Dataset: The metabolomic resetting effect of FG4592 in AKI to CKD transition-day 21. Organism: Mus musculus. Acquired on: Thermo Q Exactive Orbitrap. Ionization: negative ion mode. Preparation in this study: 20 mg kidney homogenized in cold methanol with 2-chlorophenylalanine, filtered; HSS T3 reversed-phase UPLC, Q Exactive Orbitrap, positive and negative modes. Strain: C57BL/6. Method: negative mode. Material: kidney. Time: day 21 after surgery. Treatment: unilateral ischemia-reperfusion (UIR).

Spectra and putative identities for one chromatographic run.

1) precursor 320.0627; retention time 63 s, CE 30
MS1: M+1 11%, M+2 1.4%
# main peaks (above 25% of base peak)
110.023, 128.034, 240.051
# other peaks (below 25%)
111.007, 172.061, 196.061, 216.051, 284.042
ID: Ion C11H14NO10-, likely [M-H]- of C11H15NO10; structure open. Estimated probability 1.00.
Annotated peaks: 110.023 = C5H4NO2-; 111.007 = C5H3O3-; 128.034 = C5H6NO3-; 172.061 = C7H10NO4-; 216.051 = C8H10NO6-
Possible structures for C11H15NO10 [M-H]- (probability): O=C(O)CCC(NC(=O)CC(O)(CC(=O)O)C(=O)O)C(=O)O (0.47); O=C(O)CCC(NC(=O)C(O)(CC(=O)O)CC(=O)O)C(=O)O (0.30); something else (0.23)

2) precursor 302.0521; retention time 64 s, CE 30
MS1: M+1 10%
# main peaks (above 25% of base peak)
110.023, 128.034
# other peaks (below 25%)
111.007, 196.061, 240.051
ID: Ion C11H12NO9-, likely [M-H]- of C11H13NO9; structure open. Class: Carboxylic acids and derivatives. Estimated probability 0.98.
Annotated peaks: 110.023 = C5H4NO2-; 111.007 = C5H3O3-; 128.034 = C5H6NO3-; 196.061 = C9H10NO4-
Possible structures for C11H13NO9 [M-H]- (probability): O=C(O)CCC(C(=O)O)N1C(=O)CC(O)(CC(=O)O)C1=O (0.12); O=C(O)C=C(CC(=O)NC(CCC(=O)O)C(=O)O)C(=O)O (in silico) (0.11); something else (0.77)

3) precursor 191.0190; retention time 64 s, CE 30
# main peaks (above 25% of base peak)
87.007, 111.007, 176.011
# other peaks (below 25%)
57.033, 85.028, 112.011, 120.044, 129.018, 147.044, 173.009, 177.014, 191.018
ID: Ion formula C6H7O7-; adduct and structure open. Class: Carboxylic acids and derivatives. Estimated probability 1.00.
Annotated peaks: 85.028 = C4H5O2-; 87.007 = C3H3O3-; 111.007 = C5H3O3-; 129.018 = C5H5O4-; 191.018 = C6H7O7- precursor

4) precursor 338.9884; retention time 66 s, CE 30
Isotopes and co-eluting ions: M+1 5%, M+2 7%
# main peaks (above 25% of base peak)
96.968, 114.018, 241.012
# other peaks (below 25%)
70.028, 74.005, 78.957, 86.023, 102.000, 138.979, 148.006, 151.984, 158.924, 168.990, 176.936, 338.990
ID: Ion formula C6H13O12P2-; adduct and structure open. Class: Organooxygen compounds. Estimated probability 0.99.
Annotated peaks: 78.957 = O3P-; 96.968 = H2O4P-; 138.979 = C2H4O5P-; 168.990 = C3H6O6P-

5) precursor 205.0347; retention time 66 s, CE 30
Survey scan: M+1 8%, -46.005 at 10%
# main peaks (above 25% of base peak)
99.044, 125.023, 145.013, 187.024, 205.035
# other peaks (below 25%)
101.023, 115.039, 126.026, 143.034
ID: Ion formula C7H9O7-; adduct and structure open. Estimated probability 1.00.
Annotated peaks: 99.044 = C5H7O2-; 101.023 = C4H5O3-; 115.039 = C5H7O3-; 125.023 = C6H5O3-; 143.034 = C6H7O4-; 145.013 = C5H5O5-; 187.024 = C7H7O6-; 205.035 = C7H9O7- precursor

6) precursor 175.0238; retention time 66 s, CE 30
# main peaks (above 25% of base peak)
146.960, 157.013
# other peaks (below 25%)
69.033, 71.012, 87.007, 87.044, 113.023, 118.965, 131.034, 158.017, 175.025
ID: Ion formula C6H7O6-; adduct and structure open. Class: Carboxylic acids and derivatives. Estimated probability 1.00.
Annotated peaks: 69.033 = C4H5O-; 71.012 = C3H3O2-; 87.007 = C3H3O3-; 87.044 = C4H7O2-; 113.023 = C5H5O3-; 131.034 = C5H7O4-; 157.013 = C6H5O5-; 175.025 = C6H7O6- precursor

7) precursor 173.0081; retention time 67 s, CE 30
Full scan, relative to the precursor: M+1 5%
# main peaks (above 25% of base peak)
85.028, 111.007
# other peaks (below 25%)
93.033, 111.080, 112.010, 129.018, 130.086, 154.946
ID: Ion formula C6H5O6-; adduct and structure open. Estimated probability 1.00.
Annotated peaks: 85.028 = C4H5O2-; 111.007 = C5H3O3-; 129.018 = C5H5O4-

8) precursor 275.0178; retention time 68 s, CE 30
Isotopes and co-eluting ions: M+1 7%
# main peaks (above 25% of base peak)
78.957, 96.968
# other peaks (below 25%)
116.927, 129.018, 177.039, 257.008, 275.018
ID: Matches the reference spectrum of 6-phosphogluconic acid. Formula C6H13O10P, ion [M-H]-, structure P(=O)(O)(O)OCC(O)C(O)C(O)C(O)C(=O)O.
Annotated peaks: 78.957 = O3P- metaphosphate; 96.968 = H2O4P- dihydrogen phosphate; 129.018 = C5H5O4-; 177.039 = C6H9O6- from *CC(O)C(O)C(O)C(O)C(=O)O; 275.018 = C6H12O10P- precursor

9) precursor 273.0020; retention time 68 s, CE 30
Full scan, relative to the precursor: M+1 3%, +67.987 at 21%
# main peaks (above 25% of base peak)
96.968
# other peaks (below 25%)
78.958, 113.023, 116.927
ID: Ion C6H10O10P-, likely [M-H]- of C6H11O10P; structure open. Estimated probability 0.98.
Annotated peaks: 78.958 = O3P-; 96.968 = H2O4P-
Possible structures for C6H11O10P [M-H]- (probability): glucuronic acid 1-phosphate, O=C(O)C1OC(OP(=O)(O)O)C(O)C(O)C1O (0.12); 6-phospho-2-dehydro-gluconate, O=C(O)C(=O)C(O)C(O)C(O)COP(=O)(O)O (0.10); 2,3,4-trihydroxy-6-oxo-5-phosphonooxyhexanoic acid, O=CC(OP(=O)(O)O)C(O)C(O)C(O)C(=O)O (0.06); 4,5,6-trihydroxy-2-oxo-3-phosphonooxyhexanoic acid, O=C(O)C(=O)C(OP(=O)(O)O)C(O)C(O)CO (0.04); something else (0.68)

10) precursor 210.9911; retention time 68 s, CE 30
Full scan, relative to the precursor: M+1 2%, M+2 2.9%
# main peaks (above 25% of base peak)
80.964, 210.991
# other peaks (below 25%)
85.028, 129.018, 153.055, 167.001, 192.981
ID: Ion C5H7O7S-, likely [M-H]- of C5H8O7S; structure open. Estimated probability 0.99.
Annotated peaks: 80.964 = HO3S-; 85.028 = C4H5O2-; 129.018 = C5H5O4-; 167.001 = C4H7O5S-; 192.981 = C5H5O6S-; 210.991 = C5H7O7S- precursor
Possible structures for C5H8O7S [M-H]- (probability): 2-(sulfomethyl)butanedioic acid, O=C(O)CC(CS(=O)(=O)O)C(=O)O (0.07); 3-sulfopentanedioic acid, O=C(O)CC(CC(=O)O)S(=O)(=O)O (0.06); something else (0.87)

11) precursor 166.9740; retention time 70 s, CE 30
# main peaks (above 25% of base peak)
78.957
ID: Ion C3H4O6P-, likely [M-H]- of C3H5O6P; structure open. Estimated probability 0.93.
Annotated peaks: 78.957 = O3P-
Possible structures for C3H5O6P [M-H]- (probability): Phosphoenolpyruvate, C=C(OP(=O)(O)O)C(=O)O (0.14); phosphono 2-hydroxyprop-2-enoate, C=C(O)C(=O)OP(=O)(O)O (0.05); Phosphonopyruvate, O=C(O)C(=O)CP(=O)(O)O (0.05); something else (0.76)

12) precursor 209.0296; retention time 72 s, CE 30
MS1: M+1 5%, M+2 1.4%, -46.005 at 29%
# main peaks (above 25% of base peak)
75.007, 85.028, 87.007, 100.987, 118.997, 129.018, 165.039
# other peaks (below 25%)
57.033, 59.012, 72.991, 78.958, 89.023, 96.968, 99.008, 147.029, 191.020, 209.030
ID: Ion formula C6H9O8-; adduct and structure open. Estimated probability 0.99.
Annotated peaks: 57.033 = C3H5O-; 59.012 = C2H3O2-; 72.991 = C2HO3-; 75.007 = C2H3O3-; 85.028 = C4H5O2-; 87.007 = C3H3O3-; 99.008 = C4H3O3-; 100.987 = C3HO4-; 118.997 = C3H3O5-; 129.018 = C5H5O4-; 147.029 = C5H7O5-; 165.039 = C5H9O6-; 209.030 = C6H9O8- precursor

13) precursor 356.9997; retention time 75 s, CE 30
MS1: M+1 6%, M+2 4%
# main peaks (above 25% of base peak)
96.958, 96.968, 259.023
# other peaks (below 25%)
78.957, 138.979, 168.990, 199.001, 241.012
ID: Ion formula C6H15O13P2-; adduct and structure open. Estimated probability 0.99.
Annotated peaks: 78.957 = O3P-; 96.968 = H2O4P-; 138.979 = C2H4O5P-; 168.990 = C3H6O6P-; 199.001 = C4H8O7P-

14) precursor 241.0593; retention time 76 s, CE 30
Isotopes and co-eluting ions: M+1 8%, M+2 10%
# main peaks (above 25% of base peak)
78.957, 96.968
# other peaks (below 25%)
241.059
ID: Ion C6H14N2O6P-, likely [M-H]- of C6H15N2O6P; structure open. Estimated probability 0.96.
Annotated peaks: 78.957 = O3P-; 96.968 = H2O4P-; 241.059 = C6H14N2O6P- precursor
Possible structures for C6H15N2O6P [M-H]- (probability): NCCCNC(COP(=O)(O)O)C(=O)O (in silico) (0.06); 5-phosphonooxy-lysine, NCC(CCC(N)C(=O)O)OP(=O)(O)O (0.05); something else (0.89)

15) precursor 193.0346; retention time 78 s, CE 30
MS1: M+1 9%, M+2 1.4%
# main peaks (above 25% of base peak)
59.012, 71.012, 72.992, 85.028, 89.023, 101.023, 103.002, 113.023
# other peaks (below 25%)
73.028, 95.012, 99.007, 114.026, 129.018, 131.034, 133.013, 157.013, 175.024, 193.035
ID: Ion formula C6H9O7-; adduct and structure open. Class: Organooxygen compounds. Estimated probability 1.00.
Annotated peaks: 59.012 = C2H3O2-; 71.012 = C3H3O2-; 72.992 = C2HO3-; 73.028 = C3H5O2-; 85.028 = C4H5O2-; 89.023 = C3H5O3-; 95.012 = C5H3O2-; 101.023 = C4H5O3-; 103.002 = C3H3O4-; 113.023 = C5H5O3-; 131.034 = C5H7O4-; 133.013 = C4H5O5-; 157.013 = C6H5O5-; 193.035 = C6H9O7- precursor

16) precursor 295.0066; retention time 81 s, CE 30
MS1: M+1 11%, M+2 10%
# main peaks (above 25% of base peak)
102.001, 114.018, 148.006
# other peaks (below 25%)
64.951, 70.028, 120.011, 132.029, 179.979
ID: Ion C8H11N2O6S2-, likely [M-H]- of C8H12N2O6S2; structure open. Estimated probability 0.97.
Annotated peaks: 64.951 = HS2-; 70.028 = C3H4NO-; 102.001 = C3H4NOS-; 114.018 = C4H4NO3-; 120.011 = C3H6NO2S-; 132.029 = C4H6NO4-; 148.006 = C4H6NO3S-; 179.979 = C4H6NO3S2-
Possible structures for C8H12N2O6S2 [M-H]- (probability): O=CNC(CSSCC(NC=O)C(=O)O)C(=O)O (0.48); O=CNC(CSSCC(C=O)NC(=O)O)C(=O)O (0.12); NC(CSSCC(C(=O)O)N(C=O)C=O)C(=O)O (0.06); something else (0.34)

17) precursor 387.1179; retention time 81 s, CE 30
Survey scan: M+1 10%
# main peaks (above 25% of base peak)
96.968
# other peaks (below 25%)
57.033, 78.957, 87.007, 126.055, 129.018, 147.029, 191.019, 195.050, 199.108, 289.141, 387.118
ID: Ion C12H24N2O10P-, likely [M-H]- of C12H25N2O10P; structure open. Estimated probability 0.92.
Annotated peaks: 57.033 = C3H5O-; 78.957 = O3P-; 87.007 = C3H3O3-; 96.968 = H2O4P-; 126.055 = C6H8NO2-; 129.018 = C5H5O4-; 147.029 = C5H7O5-; 195.050 = C6H11O7-

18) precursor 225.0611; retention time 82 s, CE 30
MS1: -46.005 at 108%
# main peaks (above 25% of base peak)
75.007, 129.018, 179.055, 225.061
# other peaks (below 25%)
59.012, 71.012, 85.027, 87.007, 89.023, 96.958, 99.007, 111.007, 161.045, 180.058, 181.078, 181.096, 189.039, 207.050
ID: Ion formula C7H13O8-; adduct and structure open. Estimated probability 1.00.
Annotated peaks: 59.012 = C2H3O2-; 75.007 = C2H3O3-; 85.027 = C4H5O2-; 87.007 = C3H3O3-; 89.023 = C3H5O3-; 99.007 = C4H3O3-; 111.007 = C5H3O3-; 129.018 = C5H5O4-; 161.045 = C6H9O5-; 179.055 = C6H11O6-; 189.039 = C7H9O6-; 207.050 = C7H11O7-; 225.061 = C7H13O8- precursor

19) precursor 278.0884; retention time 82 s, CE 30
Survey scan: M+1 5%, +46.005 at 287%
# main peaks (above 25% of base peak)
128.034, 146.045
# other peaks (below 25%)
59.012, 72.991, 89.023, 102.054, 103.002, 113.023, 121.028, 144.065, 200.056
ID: Ion C10H16NO8-, likely [M-H]- of C10H17NO8; structure open. Estimated probability 0.96.
Annotated peaks: 59.012 = C2H3O2-; 72.991 = C2HO3-; 89.023 = C3H5O3-; 102.054 = C4H8NO2-; 103.002 = C3H3O4-; 128.034 = C5H6NO3-; 144.065 = C6H10NO3-; 146.045 = C5H8NO4-; 200.056 = C8H10NO5-

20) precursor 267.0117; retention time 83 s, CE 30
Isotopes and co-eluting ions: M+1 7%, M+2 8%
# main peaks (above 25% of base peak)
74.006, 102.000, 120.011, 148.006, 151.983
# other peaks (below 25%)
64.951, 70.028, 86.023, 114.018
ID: Ion formula C7H11N2O5S2-; adduct and structure open. Class: Carboxylic acids and derivatives. Estimated probability 1.00.
Annotated peaks: 64.951 = HS2-; 70.028 = C3H4NO-; 74.006 = C2H4NS-; 86.023 = C3H4NO2-; 102.000 = C3H4NOS-; 114.018 = C4H4NO3-; 120.011 = C3H6NO2S-; 148.006 = C4H6NO3S-; 151.983 = C3H6NO2S2-

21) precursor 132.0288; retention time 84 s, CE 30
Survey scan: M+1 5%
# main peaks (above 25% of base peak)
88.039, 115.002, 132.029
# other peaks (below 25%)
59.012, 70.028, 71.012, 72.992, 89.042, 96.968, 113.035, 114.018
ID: Ion formula C4H6NO4-; adduct and structure open. Class: Carboxylic acids and derivatives. Estimated probability 1.00.
Annotated peaks: 59.012 = C2H3O2-; 71.012 = C3H3O2-; 88.039 = C3H6NO2-; 114.018 = C4H4NO3-; 115.002 = C4H3O4-; 132.029 = C4H6NO4- precursor

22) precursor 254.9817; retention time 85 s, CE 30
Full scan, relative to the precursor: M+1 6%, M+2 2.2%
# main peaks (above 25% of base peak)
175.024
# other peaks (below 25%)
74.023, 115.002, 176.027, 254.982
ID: Ion C6H7O9S-, likely [M-H]- of C6H8O9S; structure open. Estimated probability 0.98.
Annotated peaks: 115.002 = C4H3O4-; 175.024 = C6H7O6-; 254.982 = C6H7O9S- precursor
Possible structures for C6H8O9S [M-H]- (probability): ascorbic acid 2-sulfate, O=C1OC(C(O)CO)C(O)=C1OS(=O)(=O)O (0.26); Ascorbic acid 3-sulfate, O=C1OC(C(O)CO)C(OS(=O)(=O)O)=C1O (0.08); something else (0.66)

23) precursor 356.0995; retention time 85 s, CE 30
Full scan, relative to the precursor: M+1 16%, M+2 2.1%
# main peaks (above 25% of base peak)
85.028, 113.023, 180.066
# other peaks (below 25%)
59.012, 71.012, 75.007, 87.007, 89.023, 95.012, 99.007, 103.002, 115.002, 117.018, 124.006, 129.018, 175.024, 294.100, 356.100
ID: Ion C15H18NO9-, likely [M-H]- of C15H19NO9; structure open. Estimated probability 0.97.
Annotated peaks: 59.012 = C2H3O2-; 71.012 = C3H3O2-; 75.007 = C2H3O3-; 85.028 = C4H5O2-; 87.007 = C3H3O3-; 89.023 = C3H5O3-; 95.012 = C5H3O2-; 99.007 = C4H3O3-; 103.002 = C3H3O4-; 113.023 = C5H5O3-; 115.002 = C4H3O4-; 117.018 = C4H5O4-; 129.018 = C5H5O4-; 175.024 = C6H7O6-; 180.066 = C9H10NO3-
Possible structures for C15H19NO9 [M-H]- (probability): 2-methoxyacetaminophen glucuronide, COc1cc(OC2OC(C(=O)O)C(O)C(O)C2O)ccc1NC(C)=O (0.07); COc1cc(NC(C)=O)ccc1OC1OC(C(=O)O)C(O)C(O)C1O (0.04); something else (0.89)

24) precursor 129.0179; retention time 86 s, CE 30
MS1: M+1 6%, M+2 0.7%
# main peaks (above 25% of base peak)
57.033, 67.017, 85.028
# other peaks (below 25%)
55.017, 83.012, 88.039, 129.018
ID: Ion formula C5H5O4-; adduct and structure open. Estimated probability 1.00.
Annotated peaks: 55.017 = C3H3O-; 57.033 = C3H5O-; 67.017 = C4H3O-; 83.012 = C4H3O2-; 85.028 = C4H5O2-; 129.018 = C5H5O4- precursor

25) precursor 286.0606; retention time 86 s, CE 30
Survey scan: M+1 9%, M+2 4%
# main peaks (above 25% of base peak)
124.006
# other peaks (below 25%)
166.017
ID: Ion C8H16NO8S-, likely [M-H]- of C8H17NO8S; structure open. Estimated probability 0.99.
Annotated peaks: 124.006 = C2H6NO3S-

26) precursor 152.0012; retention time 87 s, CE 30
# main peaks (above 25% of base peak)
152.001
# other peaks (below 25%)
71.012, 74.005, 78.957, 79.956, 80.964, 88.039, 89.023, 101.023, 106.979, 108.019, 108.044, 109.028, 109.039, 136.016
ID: Ion C3H6NO4S-, likely [M-H]- of C3H7NO4S; structure open. Estimated probability 0.97.
Annotated peaks: 71.012 = C3H3O2-; 74.005 = C2H4NS-; 80.964 = HO3S-; 88.039 = C3H6NO2-; 89.023 = C3H5O3-; 106.979 = C2H3O3S-; 152.001 = C3H6NO4S- precursor
Possible structures for C3H7NO4S [M-H]- (probability): 2-formamidoethanesulfonic acid, O=CNCCS(=O)(=O)O (in silico) (0.17); something else (0.83)

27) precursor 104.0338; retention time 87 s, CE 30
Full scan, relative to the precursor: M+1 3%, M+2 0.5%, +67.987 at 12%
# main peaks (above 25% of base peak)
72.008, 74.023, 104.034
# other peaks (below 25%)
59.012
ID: Ion C3H6NO3-, likely [M-H]- of C3H7NO3; structure open. Estimated probability 0.91.
Annotated peaks: 59.012 = C2H3O2-; 72.008 = C2H2NO2-; 74.023 = C2H4NO2-; 104.034 = C3H6NO3- precursor
Possible structures for C3H7NO3 [M-H]- (probability): SERINE, NC(CO)C(=O)O (0.34); 2,3-dihydroxypropanamide, NC(=O)C(O)CO (0.13); something else (0.53)

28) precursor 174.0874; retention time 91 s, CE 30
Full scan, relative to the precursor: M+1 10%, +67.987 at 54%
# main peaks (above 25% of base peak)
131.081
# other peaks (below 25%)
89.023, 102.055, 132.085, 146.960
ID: Ion formula C6H12N3O3-; adduct and structure open. Estimated probability 1.00.
Annotated peaks: 89.023 = C3H5O3-; 102.055 = C4H8NO2-; 131.081 = C5H11N2O2-

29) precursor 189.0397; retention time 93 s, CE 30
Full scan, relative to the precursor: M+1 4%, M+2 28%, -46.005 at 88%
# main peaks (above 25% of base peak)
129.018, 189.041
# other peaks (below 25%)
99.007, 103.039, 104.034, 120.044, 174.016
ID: Ion formula C7H9O6-; adduct and structure open. Estimated probability 1.00.
Annotated peaks: 99.007 = C4H3O3-; 103.039 = C4H7O3-; 129.018 = C5H5O4-; 189.041 = C7H9O6- precursor
